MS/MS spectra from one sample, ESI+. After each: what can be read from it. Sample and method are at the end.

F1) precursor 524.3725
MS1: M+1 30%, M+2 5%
104.1074:79 C5H14NO+; 105.1105:6; 184.0729:100 C5H15NO4P+; 185.0766:7; 504.3457:4; 506.3605:4 C26H53NO6P+ (loss of H2O); 522.3558:69; 524.3717:84 precursor
Annotation: [M+H]+ of LPC 18:0, C26H54NO7P (rule-based lipid annotation). RT 6.4 min. Collision energy 20.

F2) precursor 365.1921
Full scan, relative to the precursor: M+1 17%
86.0967:54 C5H12N+; 128.1065:100 C7H14NO+; 203.1386:25 C9H19N2O3+ (loss of C6H10O5); 245.1488:72 C11H21N2O4+ (loss of C4H8O4); 365.1924:37 precursor
Annotation: Likely formula C15H28N2O8 ([M+H]+, ion C15H29N2O8+). Estimated probability 0.91. RT 6.5 min. Collision energy 20.

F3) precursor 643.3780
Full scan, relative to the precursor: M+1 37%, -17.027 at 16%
184.0737:16; 414.3000:100 C26H40NO3+; 415.3077:26; 432.3097:84 C26H42NO4+; 433.3172:19; 448.3110:23 C26H42NO5+ (loss of C6H13NO6); 450.3208:27 C26H44NO5+ (loss of C6H11NO6); 608.3418:16 C32H50NO10+ (loss of H2O + NH3); 624.3372:12; 626.3546:37 C32H52NO11+ (loss of NH3); 627.3537:12 C31H51N2O11+ (loss of CH4); 627.8932:14; 643.3790:40 precursor
Annotation: Likely formula C32H51NO11 ([M+NH4]+, ion C32H55N2O11+). Estimated probability 0.92. RT 6.6 min. Collision energy 20.
Ranked candidates for C32H51NO11 [M+NH4]+: Glycochenodeoxycholic acid 3-glucuronide, CC(CCC(=O)NCC(=O)O)C1CCC2C3C(O)CC4CC(OC5OC(C(=O)O)C(O)C(O)C5O)CCC4(C)C3CCC12C: 0.50; CC(CCC(=O)NCC(=O)O)C1CCC2C3CCC4CC(OC5OC(C(=O)O)C(O)C(O)C5O)CCC4(C)C3CC(O)C12C (in silico): 0.03; something else: 0.47

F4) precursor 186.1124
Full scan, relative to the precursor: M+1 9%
70.0648:19 C4H8N+ (loss of C5H8O3); 100.0757:49 C5H10NO+ (loss of C4H6O2); 128.0704:100 C6H10NO2+ (loss of C3H6O); 129.0730:8
Annotation: Likely formula C9H15NO3 ([M+H]+, ion C9H16NO3+). Class: Carboxylic acids and derivatives. Estimated probability 1.00. RT 6.9 min. Collision energy 20.
Ranked candidates for C9H15NO3 [M+H]+: CC(=O)CCN1CCCC1C(=O)O (in silico): 0.18; something else: 0.82

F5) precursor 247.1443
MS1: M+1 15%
88.0759:14 C4H10NO+ (loss of C10H9NO); 113.0345:100 C4H5N2O2+ (loss of C10H14); 118.0657:22 C8H8N+ (loss of C6H11NO2); 144.0797:17 C10H10N+ (loss of C4H9NO2); 146.0600:65 C9H8NO+ (loss of C5H11NO); 188.0696:75 C11H10NO2+ (loss of C3H9N); 189.0743:13
Annotation: Composition C14H19N2O2+; not identified further. Estimated probability 1.00. RT 7.0 min. Collision energy 20.

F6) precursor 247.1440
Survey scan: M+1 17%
113.0346:21 C4H5N2O2+ (loss of C10H14); 118.0653:30 C8H8N+ (loss of C6H11NO2); 143.0719:5; 144.0804:24 C10H10N+ (loss of C4H9NO2); 146.0595:86 C9H8NO+ (loss of C5H11NO); 147.0625:8; 170.0584:6 C11H8NO+ (loss of C3H11NO); 188.0703:100 C11H10NO2+ (loss of C3H9N); 189.0737:14
Annotation: Composition C14H19N2O2+; not identified further. Estimated probability 1.00. RT 7.1 min. Collision energy 20.

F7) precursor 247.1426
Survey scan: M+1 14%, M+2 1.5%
115.0510:5 C4H7N2O2+ (loss of C10H12); 118.0650:26 C8H8N+ (loss of C6H11NO2); 143.0724:4; 144.0804:25 C10H10N+ (loss of C4H9NO2); 146.0597:92 C9H8NO+ (loss of C5H11NO); 147.0634:10; 170.0591:7 C11H8NO+ (loss of C3H11NO); 188.0703:100 C11H10NO2+ (loss of C3H9N); 189.0736:13; 247.1446:5 precursor
Annotation: Composition C14H19N2O2+; not identified further. Estimated probability 1.00. RT 7.1 min. Collision energy 20.

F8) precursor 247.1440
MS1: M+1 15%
118.0652:26 C8H8N+ (loss of C6H11NO2); 144.0805:22 C10H10N+ (loss of C4H9NO2); 146.0597:87 C9H8NO+ (loss of C5H11NO); 147.0632:8; 170.0598:7 C11H8NO+ (loss of C3H11NO); 188.0699:100 C11H10NO2+ (loss of C3H9N); 189.0732:16; 247.1451:4 precursor
Annotation: Composition C14H19N2O2+; not identified further. Estimated probability 1.00. RT 7.2 min. Collision energy 20.

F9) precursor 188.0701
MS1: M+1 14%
84.0801:53; 118.0652:100 C8H8N+ (loss of C3H2O2); 130.0870:38; 146.0602:70 C9H8NO+ (loss of C2H2O); 188.0712:33 precursor
Annotation: Composition C11H10NO2+; not identified further. Estimated probability 0.93. RT 7.2 min. Collision energy 20.

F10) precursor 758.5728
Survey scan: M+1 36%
184.0726:80 C5H15NO4P+; 185.0750:5; 756.5530:4; 758.5686:100 precursor
Annotation: Lipid PC 34:2 (C42H80NO8P, [M+H]+); chains and positions are not fixed. Estimated probability 0.96. RT 7.2 min. Collision energy 20.

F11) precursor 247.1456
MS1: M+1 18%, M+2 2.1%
118.0654:25 C8H8N+ (loss of C6H11NO2); 143.0717:5; 144.0805:20 C10H10N+ (loss of C4H9NO2); 146.0598:80 C9H8NO+ (loss of C5H11NO); 147.0627:8; 170.0593:5 C11H8NO+ (loss of C3H11NO); 188.0700:100 C11H10NO2+ (loss of C3H9N); 189.0736:13
Annotation: Composition C14H19N2O2+; not identified further. Estimated probability 1.00. RT 7.2 min. Collision energy 20.

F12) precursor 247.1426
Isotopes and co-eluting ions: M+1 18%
118.0653:28 C8H8N+ (loss of C6H11NO2); 143.0722:4; 144.0804:27 C10H10N+ (loss of C4H9NO2); 145.0842:4; 146.0598:87 C9H8NO+ (loss of C5H11NO); 147.0639:9; 170.0601:7 C11H8NO+ (loss of C3H11NO); 188.0704:100 C11H10NO2+ (loss of C3H9N); 189.0737:14; 247.1445:4 precursor
Annotation: Composition C14H19N2O2+; not identified further. Estimated probability 1.00. RT 7.3 min. Collision energy 20.

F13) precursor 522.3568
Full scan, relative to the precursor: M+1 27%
86.0966:4 C5H12N+; 104.1075:83 C5H14NO+; 105.1111:6; 184.0731:100 C5H15NO4P+; 185.0762:6; 520.3412:58; 522.3560:62 precursor
Annotation: [M+H]+ of LPC 18:1, C26H52NO7P (rule-based lipid annotation). RT 7.3 min. Collision energy 20.

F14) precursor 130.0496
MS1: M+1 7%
73.0644:14; 84.0444:100 C4H6NO+ (loss of CH2O2); 86.0597:13 C4H8NO+ (loss of CO2); 130.0505:10 precursor
Annotation: Composition C5H8NO3+; not identified further. Estimated probability 0.99. RT 7.4 min. Collision energy 20.
Ranked candidates for C5H7NO3 [M+H]+: 4-hydroxy-2,3-dihydro-1H-pyrrole-2-carboxylic acid, O=C(O)C1CC(O)=CN1: 0.11; Pyroglutamic acid, O=C1CCC(C(=O)O)N1: 0.08; 1-formylazetidine-2-carboxylic acid, O=CN1CCC1C(=O)O: 0.04; 2-amino-3-oxopent-4-enoic acid, C=CC(=O)C(N)C(=O)O: 0.03; something else: 0.74

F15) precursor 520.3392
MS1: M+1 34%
86.0968:5 C5H12N+; 104.1075:89 C5H14NO+; 105.1105:4; 184.0730:96 C5H15NO4P+; 520.3406:100 precursor
Annotation: Lipid: LPC 18:2 (C26H50NO7P, [M+H]+). RT 7.4 min. Collision energy 20.

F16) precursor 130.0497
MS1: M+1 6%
73.0654:4; 84.0448:100 C4H6NO+ (loss of CH2O2); 130.0505:11 precursor
Annotation: Composition C5H8NO3+; not identified further. Estimated probability 0.99. RT 7.5 min. Collision energy 20.
Ranked candidates for C5H7NO3 [M+H]+: 4-hydroxy-2,3-dihydro-1H-pyrrole-2-carboxylic acid, O=C(O)C1CC(O)=CN1: 0.11; Pyroglutamic acid, O=C1CCC(C(=O)O)N1: 0.08; 1-formylazetidine-2-carboxylic acid, O=CN1CCC1C(=O)O: 0.04; 2-amino-3-oxopent-4-enoic acid, C=CC(=O)C(N)C(=O)O: 0.03; something else: 0.74

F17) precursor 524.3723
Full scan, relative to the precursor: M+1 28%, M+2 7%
86.0964:4 C5H12N+; 104.1074:60 C5H14NO+; 105.1105:4; 184.0729:69 C5H15NO4P+; 185.0760:6; 506.3592:5 C26H53NO6P+ (loss of H2O); 522.3550:51; 524.3713:100 precursor
Annotation: Level 3: LPC 18:0 | C26H54NO7P | [M+H]+. Branching and the place of the chain on the backbone are not determined. RT 7.5 min. Collision energy 20.

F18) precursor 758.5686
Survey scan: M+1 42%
184.0728:74 C5H15NO4P+; 185.0765:4; 756.5565:3; 758.5695:100 precursor
Annotation: Likely formula C42H80NO8P ([M+H]+, ion C42H81NO8P+). Class: Glycerophospholipids. Estimated probability 0.91. RT 7.5 min. Collision energy 20.

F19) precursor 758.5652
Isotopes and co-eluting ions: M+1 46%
184.0728:76 C5H15NO4P+; 185.0757:5; 756.5501:4; 758.5693:100 precursor
Annotation: Lipid PC 34:2 (C42H80NO8P, [M+H]+); chains and positions are not fixed. Estimated probability 0.97. RT 7.8 min. Collision energy 20.

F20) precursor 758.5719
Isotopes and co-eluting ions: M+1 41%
184.0727:77 C5H15NO4P+; 185.0750:3; 758.5697:100 precursor
Annotation: Lipid PC 34:2 (C42H80NO8P, [M+H]+); chains and positions are not fixed. Estimated probability 0.97. RT 7.8 min. Collision energy 20.

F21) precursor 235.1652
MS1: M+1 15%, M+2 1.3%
118.0864:100 C5H12NO2+ (loss of C5H11NO2); 119.0896:5
Annotation: Composition C10H23N2O4+; not identified further. Estimated probability 0.97. RT 8.1 min. Collision energy 20.

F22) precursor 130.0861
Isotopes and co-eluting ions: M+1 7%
84.0808:100 C5H10N+ (loss of CH2O2); 85.0843:6; 130.0863:10 precursor
Annotation: Likely formula C6H11NO2 ([M+H]+, ion C6H12NO2+). Estimated probability 0.98. RT 8.2 min. Collision energy 20.
Ranked candidates for C6H11NO2 [M+H]+: Pipecolic acid, O=C(O)C1CCCCN1: 0.18; cycloleucine, NC1(C(=O)O)CCCC1: 0.08; something else: 0.74

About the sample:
Organism or sample type: Homo sapiens
Instrument: Bruker Impact II QqTOF
Preparation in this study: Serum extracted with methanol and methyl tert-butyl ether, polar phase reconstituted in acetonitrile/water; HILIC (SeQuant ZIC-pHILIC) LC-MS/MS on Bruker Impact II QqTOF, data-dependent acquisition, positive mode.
This injection: clinical group: compensated NAFLD-related cirrhosis; method: HILIC; SeQuant ZIC-pHILIC Column; Bruker Impact II QqTOF; material: serum; chromatography: HILIC; SeQuant ZIC-pHILIC Column
Project: Cirrhosis-related metabolomics study
Repository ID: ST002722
